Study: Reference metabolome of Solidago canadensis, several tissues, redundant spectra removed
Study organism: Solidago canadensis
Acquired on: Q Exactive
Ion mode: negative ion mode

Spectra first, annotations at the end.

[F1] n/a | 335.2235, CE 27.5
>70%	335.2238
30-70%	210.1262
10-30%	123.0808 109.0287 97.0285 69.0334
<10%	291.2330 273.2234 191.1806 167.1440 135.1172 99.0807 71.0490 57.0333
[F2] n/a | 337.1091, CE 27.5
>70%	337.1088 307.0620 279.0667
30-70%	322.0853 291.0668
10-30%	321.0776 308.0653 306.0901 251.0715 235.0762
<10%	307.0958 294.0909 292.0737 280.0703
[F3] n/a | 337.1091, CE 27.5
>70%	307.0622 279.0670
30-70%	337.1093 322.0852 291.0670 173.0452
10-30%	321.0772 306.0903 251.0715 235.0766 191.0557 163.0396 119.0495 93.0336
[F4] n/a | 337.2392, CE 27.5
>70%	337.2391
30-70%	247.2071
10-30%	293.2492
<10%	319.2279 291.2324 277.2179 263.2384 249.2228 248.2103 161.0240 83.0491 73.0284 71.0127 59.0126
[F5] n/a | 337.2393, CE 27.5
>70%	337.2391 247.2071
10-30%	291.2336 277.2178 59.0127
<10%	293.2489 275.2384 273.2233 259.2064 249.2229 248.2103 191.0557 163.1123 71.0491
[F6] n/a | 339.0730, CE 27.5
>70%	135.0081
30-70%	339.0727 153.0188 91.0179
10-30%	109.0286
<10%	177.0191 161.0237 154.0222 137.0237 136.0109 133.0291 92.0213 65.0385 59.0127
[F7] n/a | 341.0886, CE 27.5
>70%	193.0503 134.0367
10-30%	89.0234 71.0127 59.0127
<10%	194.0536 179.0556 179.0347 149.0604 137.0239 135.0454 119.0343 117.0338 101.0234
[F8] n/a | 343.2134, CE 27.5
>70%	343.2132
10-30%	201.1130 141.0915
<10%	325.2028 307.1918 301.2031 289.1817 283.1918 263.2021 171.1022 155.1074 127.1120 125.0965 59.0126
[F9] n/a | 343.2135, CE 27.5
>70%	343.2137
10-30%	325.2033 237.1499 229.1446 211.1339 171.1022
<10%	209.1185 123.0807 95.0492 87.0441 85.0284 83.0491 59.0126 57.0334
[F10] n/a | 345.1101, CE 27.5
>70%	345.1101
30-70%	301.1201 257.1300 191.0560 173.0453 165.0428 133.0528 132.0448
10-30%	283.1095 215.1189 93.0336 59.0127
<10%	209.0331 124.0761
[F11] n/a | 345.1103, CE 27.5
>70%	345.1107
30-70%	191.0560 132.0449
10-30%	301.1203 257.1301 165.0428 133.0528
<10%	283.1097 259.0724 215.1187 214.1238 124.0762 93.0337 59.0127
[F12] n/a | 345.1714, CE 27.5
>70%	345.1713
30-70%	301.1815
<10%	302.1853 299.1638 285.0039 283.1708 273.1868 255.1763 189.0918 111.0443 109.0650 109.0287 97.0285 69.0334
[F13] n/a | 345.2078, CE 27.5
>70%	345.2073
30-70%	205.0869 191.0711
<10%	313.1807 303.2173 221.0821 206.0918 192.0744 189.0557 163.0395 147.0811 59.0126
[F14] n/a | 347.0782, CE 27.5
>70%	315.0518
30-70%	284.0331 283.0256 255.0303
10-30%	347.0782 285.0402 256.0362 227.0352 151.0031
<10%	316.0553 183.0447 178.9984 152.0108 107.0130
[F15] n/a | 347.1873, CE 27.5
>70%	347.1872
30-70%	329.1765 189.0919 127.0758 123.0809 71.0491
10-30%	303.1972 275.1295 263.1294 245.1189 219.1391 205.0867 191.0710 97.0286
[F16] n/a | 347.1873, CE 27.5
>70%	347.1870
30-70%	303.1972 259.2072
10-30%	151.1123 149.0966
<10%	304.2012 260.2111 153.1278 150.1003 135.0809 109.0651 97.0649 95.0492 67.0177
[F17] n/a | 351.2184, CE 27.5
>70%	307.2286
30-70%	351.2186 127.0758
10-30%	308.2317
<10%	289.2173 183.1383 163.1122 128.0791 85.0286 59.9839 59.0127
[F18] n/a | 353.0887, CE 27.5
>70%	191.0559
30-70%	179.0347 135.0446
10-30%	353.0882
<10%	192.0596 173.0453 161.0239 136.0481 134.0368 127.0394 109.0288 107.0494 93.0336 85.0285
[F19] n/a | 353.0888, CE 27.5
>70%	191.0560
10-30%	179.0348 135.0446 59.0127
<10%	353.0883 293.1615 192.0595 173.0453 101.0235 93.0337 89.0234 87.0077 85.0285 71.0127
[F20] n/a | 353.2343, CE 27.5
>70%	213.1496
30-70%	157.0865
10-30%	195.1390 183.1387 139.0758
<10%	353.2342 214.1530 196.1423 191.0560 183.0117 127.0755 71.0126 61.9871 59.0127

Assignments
F1 (335.2235): Composition C20H31O4-; not identified further.
Peak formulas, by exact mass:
335.2238 = C20H31O4- precursor
291.2330 = C19H31O2- (CO2 lost)
273.2234 = C19H29O- (CH2O3 lost)
210.1262 = C12H18O3-•
191.1806 = C14H23-
167.1440 = C11H19O-
F2 (337.1091): Ion C20H17O5-, likely [M-H]- of C20H18O5; structure open.
Peak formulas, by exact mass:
337.1088 = C20H17O5- precursor
322.0853 = C19H14O5-•
321.0776 = C19H13O5- (CH4 lost)
307.0620 = C18H11O5- (C2H6 lost)
306.0901 = C19H14O4-•
291.0668 = C18H11O4- (C2H6O lost)
279.0667 = C17H11O4- (C3H6O lost)
251.0715 = C16H11O3- (C4H6O2 lost)
235.0762 = C16H11O2-
F3 (337.1091): Ion C20H17O5-, likely [M-H]- of C20H18O5; structure open.
Peak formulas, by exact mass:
337.1093 = C20H17O5- precursor
322.0852 = C19H14O5-•
321.0772 = C19H13O5- (CH4 lost)
307.0622 = C18H11O5- (C2H6 lost)
306.0903 = C19H14O4-•
291.0670 = C18H11O4- (C2H6O lost)
279.0670 = C17H11O4- (C3H6O lost)
251.0715 = C16H11O3- (C4H6O2 lost)
235.0766 = C16H11O2-
173.0452 = C7H9O5-
163.0396 = C9H7O3-
F4 (337.2392): Composition C20H33O4-; not identified further.
Peak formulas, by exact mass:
337.2391 = C20H33O4- precursor
319.2279 = C20H31O3- (H2O lost)
293.2492 = C19H33O2- (CO2 lost)
277.2179 = C18H29O2- (C2H4O2 lost)
263.2384 = C18H31O- (C2H2O3 lost)
249.2228 = C17H29O- (C3H4O3 lost)
247.2071 = C17H27O- (C3H6O3 lost)
F5 (337.2393): Composition C20H33O4-; not identified further.
Peak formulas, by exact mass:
337.2391 = C20H33O4- precursor
293.2489 = C19H33O2- (CO2 lost)
291.2336 = C19H31O2- (CH2O2 lost)
277.2178 = C18H29O2- (C2H4O2 lost)
273.2233 = C19H29O- (CH2O2 + H2O lost)
249.2229 = C17H29O- (C3H4O3 lost)
247.2071 = C17H27O- (C3H6O3 lost)
F6 (339.0730): No annotation.
F7 (341.0886): No confident match or formula.
F8 (343.2134): Composition C18H31O6-; not identified further. Class: Fatty Acyls.
Peak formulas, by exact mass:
343.2132 = C18H31O6- precursor
325.2028 = C18H29O5- (H2O lost)
307.1918 = C18H27O4- (2 H2O lost)
301.2031 = C16H29O5- (C2H2O lost)
289.1817 = C18H25O3- (3 H2O lost)
283.1918 = C16H27O4- (C2H4O2 lost)
263.2021 = C17H27O2- (CH4O4 lost)
201.1130 = C10H17O4-
171.1022 = C9H15O3-
155.1074 = C9H15O2-
141.0915 = C8H13O2-
F9 (343.2135): Composition C18H31O6-; not identified further. Class: Fatty Acyls.
Peak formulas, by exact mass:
343.2137 = C18H31O6- precursor
325.2033 = C18H29O5- (H2O lost)
237.1499 = C14H21O3-
229.1446 = C12H21O4-
211.1339 = C12H19O3-
209.1185 = C12H17O3-
171.1022 = C9H15O3-
F10 (345.1101): Ion C17H17N2O6-, likely [M-H]- of C17H18N2O6; structure open.
Peak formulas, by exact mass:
345.1101 = C17H17N2O6- precursor
301.1201 = C16H17N2O4- (CO2 lost)
283.1095 = C16H15N2O3- (CH2O3 lost)
257.1300 = C15H17N2O2- (C2O4 lost)
215.1189 = C13H15N2O-
209.0331 = C9H7NO5-•
191.0560 = C7H11O6-
173.0453 = C7H9O5-
165.0428 = C8H7NO3-•
133.0528 = C8H7NO-•
132.0448 = C8H6NO-
124.0761 = C7H10NO-
F11 (345.1103): Ion C17H17N2O6-, likely [M-H]- of C17H18N2O6; structure open.
Peak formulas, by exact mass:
345.1107 = C17H17N2O6- precursor
301.1203 = C16H17N2O4- (CO2 lost)
283.1097 = C16H15N2O3- (CH2O3 lost)
259.0724 = C13H11N2O4- (C4H6O2 lost)
257.1301 = C15H17N2O2- (C2O4 lost)
215.1187 = C13H15N2O-
214.1238 = C14H16NO-
191.0560 = C7H11O6-
165.0428 = C8H7NO3-•
133.0528 = C8H7NO-•
132.0449 = C8H6NO-
124.0762 = C7H10NO-
F12 (345.1714): Composition C20H25O5-; not identified further.
Peak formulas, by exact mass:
345.1713 = C20H25O5- precursor
301.1815 = C19H25O3- (CO2 lost)
283.1708 = C19H23O2- (CH2O3 lost)
273.1868 = C18H25O2- (C2O3 lost)
189.0918 = C12H13O2-
F13 (345.2078): Ion C21H29O4-, likely [M-H]- of C21H30O4; structure open. Class: Prenol lipids.
Chance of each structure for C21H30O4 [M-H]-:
COC(=O)c1cc(O)c2c(c1)C(C(C)CCC=C(C)CO)CCC2C (in silico), p=9%
CC(C)=CCCCC(C=O)C1CCC(C)c2c(O)c(O)c(C)c(O)c21 (in silico), p=3%
other, p=88%
Peak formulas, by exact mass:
345.2073 = C21H29O4- precursor
221.0821 = C12H13O4-
205.0869 = C12H13O3-
191.0711 = C11H11O3-
F14 (347.0782): Ion C17H15O8-, likely [M-H]- of C17H16O8; structure open.
Chance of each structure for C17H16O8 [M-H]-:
COC1(O)C(=O)c2c(O)cc(O)cc2OC1(OC)c1ccc(O)cc1 (in silico), p=19%
other, p=81%
Peak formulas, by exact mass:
347.0782 = C17H15O8- precursor
315.0518 = C16H11O7- (CH4O lost)
285.0402 = C15H9O6- (C2H6O2 lost)
284.0331 = C15H8O6-•
227.0352 = C13H7O4-
183.0447 = C12H7O2-
F15 (347.1873): Composition C20H27O5-; not identified further.
Peak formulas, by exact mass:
347.1872 = C20H27O5- precursor
329.1765 = C20H25O4- (H2O lost)
303.1972 = C19H27O3- (CO2 lost)
275.1295 = C16H19O4- (C4H8O lost)
263.1294 = C15H19O4- (C5H8O lost)
245.1189 = C15H17O3-
219.1391 = C14H19O2-
205.0867 = C12H13O3-
191.0710 = C11H11O3-
189.0919 = C12H13O2-
127.0758 = C7H11O2-
123.0809 = C8H11O-
F16 (347.1873): Composition C20H27O5-; not identified further.
Peak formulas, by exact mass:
347.1870 = C20H27O5- precursor
303.1972 = C19H27O3- (CO2 lost)
259.2072 = C18H27O- (C2O4 lost)
151.1123 = C10H15O-
149.0966 = C10H13O-
135.0809 = C9H11O-
F17 (351.2184): Composition C20H31O5-; not identified further.
Peak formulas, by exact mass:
351.2186 = C20H31O5- precursor
307.2286 = C19H31O3- (CO2 lost)
127.0758 = C7H11O2-
F18 (353.0887): [M-H]- of Chlorogenic Acid (C16H18O9); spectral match. O=C(C=Cc1ccc(O)c(O)c1)OC1CC(O)(C(=O)O)CC(O)C1O. Compound class: Organic oxygen compounds / Organooxygen compounds.
Peak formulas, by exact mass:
353.0882 = C16H17O9- precursor
191.0559 = C7H11O6- quinate
179.0347 = C9H7O4- caffeate
173.0453 = C7H9O5- (*C1CC(O)(C(=O)O)CC(O)C1O)
161.0239 = C9H5O3- (*C(=O)C=Cc1ccc(O)c(O)c1)
135.0446 = C8H7O2- (*C=Cc1ccc(O)c(O)c1)
127.0394 = C6H7O3-
109.0288 = C6H5O2- (*c1ccc(O)c(O)c1)
F19 (353.0888): Chlorogenic Acid, C16H18O9, [M-H]-, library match (level 2). SMILES O=C(C=Cc1ccc(O)c(O)c1)OC1CC(O)(C(=O)O)CC(O)C1O Alternative with the same formula: 1-Caffeoylquinic acid (O=C(C=Cc1ccc(O)c(O)c1)OC1(C(=O)O)CC(O)C(O)C(O)C1). Class: Organic oxygen compounds > Organooxygen compounds.
Peak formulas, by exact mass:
353.0883 = C16H17O9- precursor
191.0560 = C7H11O6-
179.0348 = C9H7O4-
173.0453 = C7H9O5-
135.0446 = C8H7O2-
F20 (353.2343): Composition C20H33O5-; not identified further.
Peak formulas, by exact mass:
353.2342 = C20H33O5- precursor
213.1496 = C12H21O3-
195.1390 = C12H19O2-
183.1387 = C11H19O2-
157.0865 = C8H13O3-
139.0758 = C8H11O2-
